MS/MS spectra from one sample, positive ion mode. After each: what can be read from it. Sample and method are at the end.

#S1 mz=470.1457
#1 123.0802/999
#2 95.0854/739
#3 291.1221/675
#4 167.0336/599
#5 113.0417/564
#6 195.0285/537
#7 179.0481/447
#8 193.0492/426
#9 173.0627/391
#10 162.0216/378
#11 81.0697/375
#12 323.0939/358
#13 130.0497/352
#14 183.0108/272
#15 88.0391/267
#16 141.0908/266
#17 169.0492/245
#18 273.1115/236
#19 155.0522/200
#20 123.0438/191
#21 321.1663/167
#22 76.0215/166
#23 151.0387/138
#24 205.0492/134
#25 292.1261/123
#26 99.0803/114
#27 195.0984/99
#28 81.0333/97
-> C21H28NO9S+; most likely C21H27NO9S as [M+H]+. No structure assigned. Estimated probability 0.99. Eluted at 196 s.
Assigned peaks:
- 323.0939 = C16H19O5S+
- 291.1221 = C16H19O5+
- 273.1115 = C16H17O4+
- 205.0492 = C11H9O4+
- 195.0285 = C9H7O5+
- 193.0492 = C10H9O4+
- 183.0108 = C8H7O3S+
- 179.0481 = C13H7O+
- 173.0627 = C8H13O2S+
- 169.0492 = C8H9O4+
- 167.0336 = C8H7O4+
- 162.0216 = C5H8NO3S+
- 155.0522 = C8H11OS+
- 151.0387 = C8H7O3+
- 141.0908 = C8H13O2+
- 130.0497 = C5H8NO3+
- 123.0802 = C8H11O+
- 123.0438 = C7H7O2+
- 113.0417 = C6H9S+
- 99.0803 = C6H11O+
- 95.0854 = C7H11+
- 88.0391 = C3H6NO2+
- 81.0697 = C6H9+
- 81.0333 = C5H5O+
- 76.0215 = C2H6NS+
Structure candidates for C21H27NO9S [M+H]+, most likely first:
- CC(=O)NC(CS(=O)C1CCCC(C)OC(=O)Cc2cc(O)cc(O)c2C(=O)C1)C(=O)O (in silico) 21%
- none of these 79%

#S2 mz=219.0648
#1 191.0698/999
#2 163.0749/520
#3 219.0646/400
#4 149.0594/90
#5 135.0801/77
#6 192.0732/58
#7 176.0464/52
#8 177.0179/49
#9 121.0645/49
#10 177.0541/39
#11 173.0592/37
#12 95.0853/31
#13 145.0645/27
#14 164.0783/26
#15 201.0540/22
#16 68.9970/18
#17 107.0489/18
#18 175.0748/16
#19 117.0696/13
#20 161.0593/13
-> Composition C12H11O4+; not identified further. Estimated probability 1.00. Eluted at 197 s.
Assigned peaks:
- 219.0646 = C12H11O4+ precursor
- 191.0698 = C11H11O3+ (loss of CO)
- 177.0179 = C9H5O4+ (loss of C3H6)
- 163.0749 = C10H11O2+ (loss of C2O2)
- 149.0594 = C9H9O2+ (loss of C3H2O2)
- 135.0801 = C9H11O+ (loss of C3O3)
- 121.0645 = C8H9O+ (loss of C4H2O3)

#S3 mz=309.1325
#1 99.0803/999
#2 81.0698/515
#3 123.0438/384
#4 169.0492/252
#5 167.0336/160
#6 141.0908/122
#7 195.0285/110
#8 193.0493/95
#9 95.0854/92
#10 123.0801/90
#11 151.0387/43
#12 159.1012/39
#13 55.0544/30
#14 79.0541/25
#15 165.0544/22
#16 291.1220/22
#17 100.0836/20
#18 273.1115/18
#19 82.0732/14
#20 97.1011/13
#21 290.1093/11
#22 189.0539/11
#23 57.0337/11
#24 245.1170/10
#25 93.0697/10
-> Composition C16H21O6+; not identified further. Estimated probability 1.00. Eluted at 203 s.
Assigned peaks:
- 195.0285 = C9H7O5+
- 193.0493 = C10H9O4+
- 169.0492 = C8H9O4+
- 167.0336 = C8H7O4+
- 151.0387 = C8H7O3+
- 141.0908 = C8H13O2+
- 123.0801 = C8H11O+
- 123.0438 = C7H7O2+
- 99.0803 = C6H11O+
- 95.0854 = C7H11+
- 81.0698 = C6H9+

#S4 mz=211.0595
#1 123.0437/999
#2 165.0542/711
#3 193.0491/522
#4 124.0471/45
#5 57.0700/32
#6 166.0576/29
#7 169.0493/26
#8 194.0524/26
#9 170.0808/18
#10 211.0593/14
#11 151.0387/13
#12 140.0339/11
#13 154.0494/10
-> C10H11O5+; most likely C10H10O5 as [M+H]+. No structure assigned. Estimated probability 0.99. Eluted at 204 s.
Assigned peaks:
- 211.0593 = C10H11O5+ precursor
- 193.0491 = C10H9O4+ (loss of H2O)
- 165.0542 = C9H9O3+ (loss of CH2O2)
- 123.0437 = C7H7O2+ (loss of C3H4O3)

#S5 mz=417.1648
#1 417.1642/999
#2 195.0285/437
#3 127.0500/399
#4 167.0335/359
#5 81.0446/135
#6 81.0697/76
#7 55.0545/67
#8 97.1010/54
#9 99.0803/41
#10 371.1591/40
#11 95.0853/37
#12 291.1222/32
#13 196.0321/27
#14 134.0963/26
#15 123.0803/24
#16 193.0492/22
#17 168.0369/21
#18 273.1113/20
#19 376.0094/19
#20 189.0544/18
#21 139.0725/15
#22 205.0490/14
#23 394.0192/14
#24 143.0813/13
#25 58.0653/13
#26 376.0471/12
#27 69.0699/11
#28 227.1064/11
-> C21H25N2O7+; most likely C21H24N2O7 as [M+H]+. No structure assigned. Estimated probability 0.96. Eluted at 192 s.
Assigned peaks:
- 417.1642 = C21H25N2O7+ precursor
- 371.1591 = C20H23N2O5+ (loss of CH2O2)
- 291.1222 = C16H19O5+
- 273.1113 = C16H17O4+
- 195.0285 = C9H7O5+
- 193.0492 = C10H9O4+
- 189.0544 = C11H9O3+
- 167.0335 = C8H7O4+
- 134.0963 = C9H12N+
- 127.0500 = C5H7N2O2+
- 123.0803 = C8H11O+
- 99.0803 = C6H11O+
- 97.1010 = C7H13+
- 95.0853 = C7H11+
- 81.0697 = C6H9+
- 81.0446 = C4H5N2+
- 55.0545 = C4H7+

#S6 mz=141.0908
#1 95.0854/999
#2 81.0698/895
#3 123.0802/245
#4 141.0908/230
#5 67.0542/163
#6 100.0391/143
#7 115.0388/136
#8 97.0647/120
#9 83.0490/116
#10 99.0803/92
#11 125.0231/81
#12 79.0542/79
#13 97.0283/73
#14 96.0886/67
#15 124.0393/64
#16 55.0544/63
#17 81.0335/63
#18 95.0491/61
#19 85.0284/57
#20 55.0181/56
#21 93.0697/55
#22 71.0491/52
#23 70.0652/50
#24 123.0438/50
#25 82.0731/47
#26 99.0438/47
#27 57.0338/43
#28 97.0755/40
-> Composition C8H13O2+; not identified further. Estimated probability 1.00. Eluted at 208 s.
Assigned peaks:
- 141.0908 = C8H13O2+ precursor
- 123.0802 = C8H11O+ (loss of H2O)
- 99.0803 = C6H11O+ (loss of C2H2O)
- 99.0438 = C5H7O2+ (loss of C3H6)
- 97.0647 = C6H9O+ (loss of C2H4O)
- 97.0283 = C5H5O2+ (loss of C3H8)
- 95.0854 = C7H11+ (loss of CH2O2)
- 95.0491 = C6H7O+ (loss of C2H6O)
- 93.0697 = C7H9+ (loss of CH4O2)
- 85.0284 = C4H5O2+ (loss of C4H8)
- 83.0490 = C5H7O+ (loss of C3H6O)
- 81.0698 = C6H9+ (loss of C2H4O2)
- 81.0335 = C5H5O+ (loss of C3H8O)
- 79.0542 = C6H7+ (loss of C2H6O2)
- 71.0491 = C4H7O+ (loss of C4H6O)
- 67.0542 = C5H7+ (loss of C3H6O2)
- 57.0338 = C3H5O+ (loss of C5H8O)
- 55.0544 = C4H7+ (loss of C4H6O2)
- 55.0181 = C3H3O+ (loss of C5H10O)

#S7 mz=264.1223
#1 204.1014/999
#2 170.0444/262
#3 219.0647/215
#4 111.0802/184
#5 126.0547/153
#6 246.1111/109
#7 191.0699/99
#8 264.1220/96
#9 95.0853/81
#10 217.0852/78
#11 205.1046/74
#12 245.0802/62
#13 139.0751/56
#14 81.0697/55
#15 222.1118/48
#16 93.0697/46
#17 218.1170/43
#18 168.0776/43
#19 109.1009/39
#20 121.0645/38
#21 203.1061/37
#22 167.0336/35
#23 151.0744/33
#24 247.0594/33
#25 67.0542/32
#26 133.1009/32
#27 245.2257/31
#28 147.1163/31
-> C14H18NO4+; most likely C14H17NO4 as [M+H]+. No structure assigned. Estimated probability 0.86. Eluted at 198 s.
Assigned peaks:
- 264.1220 = C14H18NO4+ precursor
- 246.1111 = C14H16NO3+ (loss of H2O)
- 222.1118 = C12H16NO3+ (loss of C2H2O)
- 219.0647 = C12H11O4+ (loss of C2H7N)
- 218.1170 = C13H16NO2+ (loss of CH2O2)
- 217.0852 = C13H13O3+ (loss of CH5NO)
- 204.1014 = C12H14NO2+ (loss of C2H4O2)
- 191.0699 = C11H11O3+ (loss of C3H7NO)
- 170.0444 = C7H8NO4+ (loss of C7H10)
- 139.0751 = C8H11O2+
- 126.0547 = C6H8NO2+
- 111.0802 = C7H11O+
- 95.0853 = C7H11+
- 93.0697 = C7H9+
- 81.0697 = C6H9+

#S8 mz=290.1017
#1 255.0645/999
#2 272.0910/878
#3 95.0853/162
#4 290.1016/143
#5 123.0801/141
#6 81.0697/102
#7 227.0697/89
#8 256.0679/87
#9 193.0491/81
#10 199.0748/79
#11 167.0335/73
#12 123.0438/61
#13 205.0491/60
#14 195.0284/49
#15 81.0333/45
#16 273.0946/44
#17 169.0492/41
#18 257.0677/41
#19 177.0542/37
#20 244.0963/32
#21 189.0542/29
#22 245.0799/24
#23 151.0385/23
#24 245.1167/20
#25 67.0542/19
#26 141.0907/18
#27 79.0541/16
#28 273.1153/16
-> Composition C15H16NO5+; not identified further. Estimated probability 1.00. Eluted at 195 s.
Assigned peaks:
- 290.1016 = C15H16NO5+ precursor
- 272.0910 = C15H14NO4+ (loss of H2O)
- 255.0645 = C15H11O4+ (loss of H2O + NH3)
- 227.0697 = C14H11O3+ (loss of CH5NO2)
- 205.0491 = C11H9O4+ (loss of C4H7NO)
- 199.0748 = C13H11O2+ (loss of C2H5NO3)
- 195.0284 = C9H7O5+ (loss of C6H9N)
- 193.0491 = C10H9O4+ (loss of C5H7NO)
- 169.0492 = C8H9O4+
- 167.0335 = C8H7O4+
- 123.0801 = C8H11O+
- 123.0438 = C7H7O2+
- 95.0853 = C7H11+
- 81.0697 = C6H9+
- 81.0333 = C5H5O+

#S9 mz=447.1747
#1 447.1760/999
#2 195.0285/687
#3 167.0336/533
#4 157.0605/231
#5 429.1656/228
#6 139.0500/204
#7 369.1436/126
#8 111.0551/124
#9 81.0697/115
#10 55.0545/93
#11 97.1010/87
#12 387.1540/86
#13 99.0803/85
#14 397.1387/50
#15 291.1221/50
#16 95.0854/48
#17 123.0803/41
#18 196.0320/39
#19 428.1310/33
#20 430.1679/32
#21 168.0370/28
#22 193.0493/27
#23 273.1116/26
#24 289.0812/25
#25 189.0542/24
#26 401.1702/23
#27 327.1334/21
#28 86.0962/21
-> C22H27N2O8+; most likely C22H26N2O8 as [M+H]+. No structure assigned. Estimated probability 0.95. Eluted at 202 s.
Assigned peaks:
- 447.1760 = C22H27N2O8+ precursor
- 429.1656 = C22H25N2O7+ (loss of H2O)
- 397.1387 = C21H21N2O6+ (loss of CH6O2)
- 387.1540 = C20H23N2O6+ (loss of C2H4O2)
- 369.1436 = C20H21N2O5+ (loss of C2H6O3)
- 291.1221 = C16H19O5+
- 195.0285 = C9H7O5+
- 167.0336 = C8H7O4+
- 157.0605 = C6H9N2O3+
- 139.0500 = C6H7N2O2+
- 123.0803 = C8H11O+
- 111.0551 = C5H7N2O+
- 99.0803 = C6H11O+
- 97.1010 = C7H13+
- 95.0854 = C7H11+
- 81.0697 = C6H9+
- 55.0545 = C4H7+

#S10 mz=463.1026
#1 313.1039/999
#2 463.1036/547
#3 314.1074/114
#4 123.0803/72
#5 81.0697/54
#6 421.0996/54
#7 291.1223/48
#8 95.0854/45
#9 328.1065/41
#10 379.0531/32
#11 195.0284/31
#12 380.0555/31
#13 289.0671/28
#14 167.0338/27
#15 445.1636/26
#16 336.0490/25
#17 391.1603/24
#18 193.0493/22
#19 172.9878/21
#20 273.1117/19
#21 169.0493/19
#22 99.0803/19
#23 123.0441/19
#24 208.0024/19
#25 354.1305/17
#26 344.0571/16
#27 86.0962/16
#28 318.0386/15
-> C20H24NaO9S+; most likely C20H24O9S as [M+Na]+. No structure assigned. Likely class: Macrolides and analogues. Estimated probability 0.97. Eluted at 206 s.
Assigned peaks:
- 463.1036 = C20H24NaO9S+ precursor
- 313.1039 = C16H18NaO5+
- 291.1223 = C16H19O5+
- 123.0803 = C8H11O+
- 95.0854 = C7H11+
- 81.0697 = C6H9+

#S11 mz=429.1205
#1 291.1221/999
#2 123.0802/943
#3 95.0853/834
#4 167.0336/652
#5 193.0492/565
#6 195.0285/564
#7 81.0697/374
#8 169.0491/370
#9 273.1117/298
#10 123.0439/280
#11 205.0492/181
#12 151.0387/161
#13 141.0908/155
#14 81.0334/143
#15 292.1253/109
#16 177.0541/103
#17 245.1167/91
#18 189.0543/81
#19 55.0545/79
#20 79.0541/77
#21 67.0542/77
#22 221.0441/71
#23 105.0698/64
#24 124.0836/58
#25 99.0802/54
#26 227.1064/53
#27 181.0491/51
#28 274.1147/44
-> C19H25O9S+; most likely C19H24O9S as [M+H]+. No structure assigned. Likely class: Macrolides and analogues. Estimated probability 0.98. Eluted at 193 s.
Assigned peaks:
- 291.1221 = C16H19O5+
- 273.1117 = C16H17O4+
- 245.1167 = C15H17O3+
- 227.1064 = C15H15O2+
- 221.0441 = C11H9O5+
- 205.0492 = C11H9O4+
- 195.0285 = C9H7O5+
- 193.0492 = C10H9O4+
- 189.0543 = C11H9O3+
- 181.0491 = C9H9O4+
- 177.0541 = C10H9O3+
- 169.0491 = C8H9O4+
- 167.0336 = C8H7O4+
- 151.0387 = C8H7O3+
- 141.0908 = C8H13O2+
- 123.0802 = C8H11O+
- 123.0439 = C7H7O2+
- 105.0698 = C8H9+
- 99.0802 = C6H11O+
- 95.0853 = C7H11+
- 81.0697 = C6H9+
- 81.0334 = C5H5O+
- 79.0541 = C6H7+
- 67.0542 = C5H7+
- 55.0545 = C4H7+

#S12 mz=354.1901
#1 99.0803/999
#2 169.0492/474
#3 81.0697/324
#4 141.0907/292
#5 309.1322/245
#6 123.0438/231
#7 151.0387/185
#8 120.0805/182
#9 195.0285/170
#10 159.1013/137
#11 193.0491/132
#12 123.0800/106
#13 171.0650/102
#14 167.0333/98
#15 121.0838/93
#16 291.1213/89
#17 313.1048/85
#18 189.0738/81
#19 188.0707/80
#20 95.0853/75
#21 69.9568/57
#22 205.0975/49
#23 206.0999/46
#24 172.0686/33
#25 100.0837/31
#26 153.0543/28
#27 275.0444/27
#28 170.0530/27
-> C18H28NO6+; most likely C18H24O6 as [M+NH4]+. No structure assigned. Estimated probability 0.97. Eluted at 204 s.
Assigned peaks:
- 309.1322 = C16H21O6+ (loss of C2H7N)
- 291.1213 = C16H19O5+ (loss of C2H9NO)
- 195.0285 = C9H7O5+
- 193.0491 = C10H9O4+
- 188.0707 = C11H10NO2+
- 171.0650 = C8H11O4+
- 169.0492 = C8H9O4+
- 167.0333 = C8H7O4+
- 159.1013 = C8H15O3+
- 151.0387 = C8H7O3+
- 141.0907 = C8H13O2+
- 123.0800 = C8H11O+
- 123.0438 = C7H7O2+
- 99.0803 = C6H11O+
- 95.0853 = C7H11+
- 81.0697 = C6H9+
Structure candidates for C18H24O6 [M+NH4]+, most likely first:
- CCOC(=O)Cc1cc(O)cc(O)c1C(=O)CC1CCCC(C)O1 (in silico) 11%
- CCOC1CCCC(C)OC(=O)Cc2cc(O)cc(O)c2C(=O)C1 (in silico) 3%
- none of these 86%

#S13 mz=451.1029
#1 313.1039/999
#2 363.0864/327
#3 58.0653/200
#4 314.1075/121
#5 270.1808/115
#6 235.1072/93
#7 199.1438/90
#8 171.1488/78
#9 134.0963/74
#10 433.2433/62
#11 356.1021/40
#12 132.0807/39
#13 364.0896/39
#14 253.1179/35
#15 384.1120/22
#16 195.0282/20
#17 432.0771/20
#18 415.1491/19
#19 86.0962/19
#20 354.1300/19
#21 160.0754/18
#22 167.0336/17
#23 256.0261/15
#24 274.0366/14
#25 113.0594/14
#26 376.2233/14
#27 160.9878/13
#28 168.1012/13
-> C19H24NaO9S+; most likely C19H24O9S as [M+Na]+. No structure assigned. Likely class: Macrolides and analogues. Another ion of the same compound would help confirm this. Estimated probability 0.91. Eluted at 193 s.
Assigned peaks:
- 363.0864 = C16H20NaO6S+ (loss of C3H4O3)
- 313.1039 = C16H18NaO5+

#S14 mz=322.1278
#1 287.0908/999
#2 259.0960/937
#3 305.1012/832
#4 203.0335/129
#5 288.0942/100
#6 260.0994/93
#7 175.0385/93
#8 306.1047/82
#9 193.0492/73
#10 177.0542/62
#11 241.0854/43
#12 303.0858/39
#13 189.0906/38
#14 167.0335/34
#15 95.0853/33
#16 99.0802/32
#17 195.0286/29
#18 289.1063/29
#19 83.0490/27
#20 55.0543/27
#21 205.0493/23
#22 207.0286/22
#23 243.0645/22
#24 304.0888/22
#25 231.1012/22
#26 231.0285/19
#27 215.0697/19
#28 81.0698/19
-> Composition C16H20NO6+; not identified further. Estimated probability 1.00. Eluted at 199 s.
Assigned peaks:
- 305.1012 = C16H17O6+ (loss of NH3)
- 287.0908 = C16H15O5+ (loss of H2O + NH3)
- 259.0960 = C15H15O4+ (loss of CH5NO2)
- 241.0854 = C15H13O3+ (loss of CH7NO3)
- 203.0335 = C11H7O4+
- 193.0492 = C10H9O4+
- 177.0542 = C10H9O3+
- 175.0385 = C10H7O3+

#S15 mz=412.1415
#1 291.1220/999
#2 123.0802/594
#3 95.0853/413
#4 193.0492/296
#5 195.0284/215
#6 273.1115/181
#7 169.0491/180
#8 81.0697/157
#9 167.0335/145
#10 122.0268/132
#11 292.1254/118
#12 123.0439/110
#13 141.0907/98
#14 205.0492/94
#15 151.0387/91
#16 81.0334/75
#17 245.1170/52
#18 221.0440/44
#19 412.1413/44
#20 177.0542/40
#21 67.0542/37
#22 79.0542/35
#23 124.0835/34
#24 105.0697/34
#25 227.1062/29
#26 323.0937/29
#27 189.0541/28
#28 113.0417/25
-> C19H26NO7S+; most likely C19H25NO7S as [M+H]+. No structure assigned. Likely class: Macrolides and analogues. Estimated probability 0.99. Eluted at 194 s.
Assigned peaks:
- 412.1413 = C19H26NO7S+ precursor
- 291.1220 = C16H19O5+
- 273.1115 = C16H17O4+
- 245.1170 = C15H17O3+
- 221.0440 = C11H9O5+
- 205.0492 = C11H9O4+
- 195.0284 = C9H7O5+
- 193.0492 = C10H9O4+
- 177.0542 = C10H9O3+
- 169.0491 = C8H9O4+
- 167.0335 = C8H7O4+
- 151.0387 = C8H7O3+
- 141.0907 = C8H13O2+
- 123.0802 = C8H11O+
- 123.0439 = C7H7O2+
- 122.0268 = C3H8NO2S+
- 95.0853 = C7H11+
- 81.0697 = C6H9+
- 81.0334 = C5H5O+
Structure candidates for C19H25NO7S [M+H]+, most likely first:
- CC1CCCC(SCC(N)C(=O)O)CC(=O)c2c(O)cc(O)cc2CC(=O)O1 (in silico) 22%
- none of these 78%

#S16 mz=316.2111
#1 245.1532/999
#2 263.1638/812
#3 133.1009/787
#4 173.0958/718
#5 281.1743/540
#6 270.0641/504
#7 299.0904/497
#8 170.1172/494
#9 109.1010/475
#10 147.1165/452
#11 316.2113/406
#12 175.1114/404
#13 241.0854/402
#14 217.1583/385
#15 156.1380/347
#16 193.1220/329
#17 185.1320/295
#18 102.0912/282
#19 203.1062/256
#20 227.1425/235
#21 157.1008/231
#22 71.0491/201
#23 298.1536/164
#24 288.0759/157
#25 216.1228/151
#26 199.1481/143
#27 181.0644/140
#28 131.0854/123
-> Composition C16H30NO5+; not identified further. Estimated probability 0.91. Eluted at 196 s.
Assigned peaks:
- 316.2113 = C16H30NO5+ precursor
- 281.1743 = C16H25O4+ (loss of H2O + NH3)
- 263.1638 = C16H23O3+ (loss of 2 H2O + NH3)
- 245.1532 = C16H21O2+ (loss of H9NO3)
- 227.1425 = C16H19O+ (loss of H11NO4)
- 217.1583 = C15H21O+ (loss of CH9NO4)
- 216.1228 = C10H18NO4+
- 203.1062 = C13H15O2+
- 199.1481 = C15H19+
- 185.1320 = C14H17+
- 173.0958 = C12H13O+
- 170.1172 = C9H16NO2+
- 157.1008 = C12H13+
- 156.1380 = C9H18NO+
- 147.1165 = C11H15+
- 133.1009 = C10H13+
- 131.0854 = C10H11+
- 109.1010 = C8H13+
- 71.0491 = C4H7O+

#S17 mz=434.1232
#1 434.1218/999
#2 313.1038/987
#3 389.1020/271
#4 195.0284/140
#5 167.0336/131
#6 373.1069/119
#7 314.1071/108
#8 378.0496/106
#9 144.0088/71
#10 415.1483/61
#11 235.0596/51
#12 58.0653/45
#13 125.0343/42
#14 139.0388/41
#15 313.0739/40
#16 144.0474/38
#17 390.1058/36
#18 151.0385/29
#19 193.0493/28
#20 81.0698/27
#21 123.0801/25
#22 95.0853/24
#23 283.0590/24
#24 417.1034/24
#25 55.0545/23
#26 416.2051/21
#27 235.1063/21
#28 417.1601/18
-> C19H25NNaO7S+; most likely C19H25NO7S as [M+Na]+. No structure assigned. Likely class: Macrolides and analogues. Estimated probability 0.96. Eluted at 195 s.
Assigned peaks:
- 434.1218 = C19H25NNaO7S+ precursor
- 389.1020 = C18H22NaO6S+ (loss of CH3NO)
- 373.1069 = C18H22NaO5S+ (loss of CH3NO2)
- 313.1038 = C16H18NaO5+
- 313.0739 = C14H17O6S+
- 235.0596 = C12H11O5+
- 195.0284 = C9H7O5+
- 167.0336 = C8H7O4+
- 144.0088 = C3H7NNaO2S+
- 139.0388 = C7H7O3+
- 58.0653 = C3H8N+
Structure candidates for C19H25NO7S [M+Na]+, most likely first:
- CC1CCCC(SCC(N)C(=O)O)CC(=O)c2c(O)cc(O)cc2CC(=O)O1 (in silico) 20%
- none of these 80%

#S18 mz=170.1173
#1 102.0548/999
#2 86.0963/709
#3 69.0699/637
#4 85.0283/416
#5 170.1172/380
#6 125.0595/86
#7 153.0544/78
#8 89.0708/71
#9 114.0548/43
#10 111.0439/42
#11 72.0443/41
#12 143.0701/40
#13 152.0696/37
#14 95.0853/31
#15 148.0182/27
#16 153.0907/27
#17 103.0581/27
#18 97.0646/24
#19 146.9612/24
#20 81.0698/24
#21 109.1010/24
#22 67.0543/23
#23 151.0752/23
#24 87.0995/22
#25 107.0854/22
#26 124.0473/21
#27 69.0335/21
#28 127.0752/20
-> Composition C9H16NO2+; not identified further. Estimated probability 0.99. Eluted at 200 s.
Assigned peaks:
- 170.1172 = C9H16NO2+ precursor
- 125.0595 = C7H9O2+ (loss of C2H7N)
- 114.0548 = C5H8NO2+ (loss of C4H8)
- 111.0439 = C6H7O2+ (loss of C3H9N)
- 102.0548 = C4H8NO2+ (loss of C5H8)
- 86.0963 = C5H12N+ (loss of C4H4O2)
- 85.0283 = C4H5O2+ (loss of C5H11N)
- 72.0443 = C3H6NO+ (loss of C6H10O)
- 69.0699 = C5H9+

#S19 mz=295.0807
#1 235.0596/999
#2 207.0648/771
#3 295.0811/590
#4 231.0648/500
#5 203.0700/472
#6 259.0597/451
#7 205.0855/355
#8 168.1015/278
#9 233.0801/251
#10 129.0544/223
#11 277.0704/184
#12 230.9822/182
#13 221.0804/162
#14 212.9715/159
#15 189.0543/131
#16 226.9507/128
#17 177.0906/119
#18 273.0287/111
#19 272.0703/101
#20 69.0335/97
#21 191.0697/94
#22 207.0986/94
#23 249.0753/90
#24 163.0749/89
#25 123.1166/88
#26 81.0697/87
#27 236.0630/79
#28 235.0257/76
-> Composition C14H15O7+; not identified further. Estimated probability 0.99. Eluted at 199 s.
Assigned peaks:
- 295.0811 = C14H15O7+ precursor
- 277.0704 = C14H13O6+ (loss of H2O)
- 259.0597 = C14H11O5+ (loss of 2 H2O)
- 249.0753 = C13H13O5+ (loss of CH2O2)
- 235.0596 = C12H11O5+ (loss of C2H4O2)
- 233.0801 = C13H13O4+ (loss of CH2O3)
- 231.0648 = C13H11O4+ (loss of CH2O2 + H2O)
- 221.0804 = C12H13O4+ (loss of C2H2O3)
- 207.0648 = C11H11O4+ (loss of C3H4O3)
- 205.0855 = C12H13O3+ (loss of C2H2O4)
- 203.0700 = C12H11O3+ (loss of C2H4O4)
- 191.0697 = C11H11O3+
- 189.0543 = C11H9O3+
- 177.0906 = C11H13O2+
- 163.0749 = C10H11O2+
- 129.0544 = C6H9O3+
- 81.0697 = C6H9+
- 69.0335 = C4H5O+

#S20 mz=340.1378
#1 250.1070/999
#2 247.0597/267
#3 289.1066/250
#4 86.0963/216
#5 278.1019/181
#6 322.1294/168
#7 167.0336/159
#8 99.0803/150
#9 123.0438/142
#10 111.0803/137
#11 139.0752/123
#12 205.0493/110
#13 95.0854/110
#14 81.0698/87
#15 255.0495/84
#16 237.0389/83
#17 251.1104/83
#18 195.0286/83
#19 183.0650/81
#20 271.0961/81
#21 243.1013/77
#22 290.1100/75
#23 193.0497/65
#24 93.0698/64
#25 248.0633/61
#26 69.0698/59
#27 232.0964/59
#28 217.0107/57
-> C16H22NO7+; most likely C16H21NO7 as [M+H]+. No structure assigned. Estimated probability 0.71. Eluted at 198 s.
Assigned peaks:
- 278.1019 = C14H16NO5+ (loss of C2H6O2)
- 255.0495 = C11H11O7+ (loss of C5H11N)
- 250.1070 = C13H16NO4+ (loss of C3H6O3)
- 247.0597 = C13H11O5+ (loss of C3H11NO2)
- 243.1013 = C15H15O3+ (loss of CH7NO4)
- 237.0389 = C11H9O6+
- 232.0964 = C13H14NO3+
- 205.0493 = C11H9O4+
- 195.0286 = C9H7O5+
- 193.0497 = C10H9O4+
- 183.0650 = C9H11O4+
- 167.0336 = C8H7O4+
- 139.0752 = C8H11O2+
- 123.0438 = C7H7O2+
- 111.0803 = C7H11O+
- 99.0803 = C6H11O+
- 95.0854 = C7H11+
- 93.0698 = C7H9+
- 86.0963 = C5H12N+
- 81.0698 = C6H9+
- 69.0698 = C5H9+
Structure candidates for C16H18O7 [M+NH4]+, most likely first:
- 11-beta-Hydroxy-12-oxocurvularin, CC1CCC(=O)C(O)CC(=O)c2c(O)cc(O)cc2CC(=O)O1 14%
- CC1CCC(O)C2OC2C(=O)c2c(O)cc(O)cc2CC(=O)O1 (in silico) 4%
- none of these 82%

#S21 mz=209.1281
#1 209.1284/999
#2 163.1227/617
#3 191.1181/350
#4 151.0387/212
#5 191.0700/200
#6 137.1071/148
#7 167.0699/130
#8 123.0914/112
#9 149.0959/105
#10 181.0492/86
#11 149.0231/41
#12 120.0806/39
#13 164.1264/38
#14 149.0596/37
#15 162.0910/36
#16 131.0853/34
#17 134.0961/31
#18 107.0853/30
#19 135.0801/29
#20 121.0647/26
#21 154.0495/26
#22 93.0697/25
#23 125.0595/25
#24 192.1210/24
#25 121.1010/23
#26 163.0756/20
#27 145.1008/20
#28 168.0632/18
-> Composition C11H17N2O2+; not identified further. Estimated probability 0.98. Eluted at 193 s.
Assigned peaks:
- 209.1284 = C11H17N2O2+ precursor
- 191.1181 = C11H15N2O+ (loss of H2O)
- 163.1227 = C10H15N2+ (loss of CH2O2)
- 162.0910 = C10H12NO+ (loss of CH5NO)
- 149.0959 = C10H13O+ (loss of CH4N2O)
- 149.0596 = C9H9O2+ (loss of C2H8N2)
- 137.1071 = C8H13N2+ (loss of C3H4O2)
- 135.0801 = C9H11O+ (loss of C2H6N2O)
- 134.0961 = C9H12N+ (loss of C2H5NO2)
- 131.0853 = C10H11+ (loss of CH6N2O2)
- 125.0595 = C7H9O2+ (loss of C4H8N2)
- 123.0914 = C7H11N2+ (loss of C4H6O2)
- 121.0647 = C8H9O+ (loss of C3H8N2O)
- 120.0806 = C8H10N+ (loss of C3H7NO2)
- 107.0853 = C8H11+
- 93.0697 = C7H9+

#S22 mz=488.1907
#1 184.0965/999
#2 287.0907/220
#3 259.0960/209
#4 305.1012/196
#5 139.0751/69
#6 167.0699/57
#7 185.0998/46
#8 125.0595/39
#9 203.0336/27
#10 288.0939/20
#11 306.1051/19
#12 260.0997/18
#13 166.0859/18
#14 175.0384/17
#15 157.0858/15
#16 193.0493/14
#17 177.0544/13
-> Level 4: C25H30NO9+. Eluted at 200 s.
Assigned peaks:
- 305.1012 = C16H17O6+
- 287.0907 = C16H15O5+
- 259.0960 = C15H15O4+
- 184.0965 = C9H14NO3+
- 167.0699 = C9H11O3+
- 139.0751 = C8H11O2+

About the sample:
Organism or sample type: Alternaria
Mass spectrometer: Q Exactive
Run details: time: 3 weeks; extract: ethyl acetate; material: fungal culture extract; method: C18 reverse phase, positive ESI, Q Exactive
Study: Chemical and Genetic Fungal Diversity
MassIVE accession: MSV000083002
